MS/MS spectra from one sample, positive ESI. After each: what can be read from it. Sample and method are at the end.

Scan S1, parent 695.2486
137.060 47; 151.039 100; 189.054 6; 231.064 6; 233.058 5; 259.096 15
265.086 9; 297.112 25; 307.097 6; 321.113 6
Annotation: The ion is C40H39O11+. Estimated probability 0.95. Elutes at 14.4 min.

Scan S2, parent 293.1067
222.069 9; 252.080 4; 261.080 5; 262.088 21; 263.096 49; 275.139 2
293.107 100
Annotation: Formula only (level 4): C13H16N4O2S, [M+H]+. Elutes at 2.5 min.

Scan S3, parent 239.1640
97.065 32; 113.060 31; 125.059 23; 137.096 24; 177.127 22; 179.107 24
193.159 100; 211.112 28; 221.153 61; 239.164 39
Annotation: The ion is C14H23O3+. Estimated probability 1.00. Elutes at 11.3 min.

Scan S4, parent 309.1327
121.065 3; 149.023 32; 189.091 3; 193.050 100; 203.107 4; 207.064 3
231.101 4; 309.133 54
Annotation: Assigned ions: 193.050 C10H9O4+, 149.023 C8H5O3+. The ion is C16H21O6+. Estimated probability 0.98. Elutes at 9.7 min.

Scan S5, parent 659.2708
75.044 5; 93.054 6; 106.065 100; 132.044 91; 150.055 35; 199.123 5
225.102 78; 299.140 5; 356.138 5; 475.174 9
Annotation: Likely formula C35H38N4O9 ([M+H]+, ion C35H39N4O9+). Likely class: Benzene and substituted derivatives. Estimated probability 0.92. Elutes at 12.7 min.
Candidates for C35H38N4O9 [M+H]+, with the chance of each: O=C(Nc1ccc(Cc2ccc(NC(=O)OCC(O)CO)cc2)cc1)Nc1ccc(Cc2ccc(NC(=O)OCC(O)CO)cc2)cc1 (in silico) 0.20 | not listed 0.80

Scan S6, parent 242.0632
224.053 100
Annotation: Likely formula C14H11NOS ([M+H]+, ion C14H12NOS+). Estimated probability 0.92. Elutes at 13.5 min.
Candidates for C14H11NOS [M+H]+, with the chance of each: 1,3-benzothiazol-2-yl(phenyl)methanol, OC(c1ccccc1)c1nc2ccccc2s1 0.13 | not listed 0.87

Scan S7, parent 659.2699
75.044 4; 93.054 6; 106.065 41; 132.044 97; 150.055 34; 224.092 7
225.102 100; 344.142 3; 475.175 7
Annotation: Likely formula C35H38N4O9 ([M+H]+, ion C35H39N4O9+). Likely class: Benzene and substituted derivatives. Estimated probability 0.91. Elutes at 13.2 min.
Candidates for C35H38N4O9 [M+H]+, with the chance of each: O=C(Nc1ccc(Cc2ccc(NC(=O)OCC(O)CO)cc2)cc1)Nc1ccc(Cc2ccc(NC(=O)OCC(O)CO)cc2)cc1 (in silico) 0.20 | not listed 0.80

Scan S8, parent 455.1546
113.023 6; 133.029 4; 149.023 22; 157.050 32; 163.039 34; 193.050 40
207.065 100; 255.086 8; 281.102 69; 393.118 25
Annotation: Tentative composition C21H27O11+. Estimated probability 0.77. Elutes at 12.2 min.

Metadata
Source given for the study: environmental samples
MS platform: Q Exactive
Preparation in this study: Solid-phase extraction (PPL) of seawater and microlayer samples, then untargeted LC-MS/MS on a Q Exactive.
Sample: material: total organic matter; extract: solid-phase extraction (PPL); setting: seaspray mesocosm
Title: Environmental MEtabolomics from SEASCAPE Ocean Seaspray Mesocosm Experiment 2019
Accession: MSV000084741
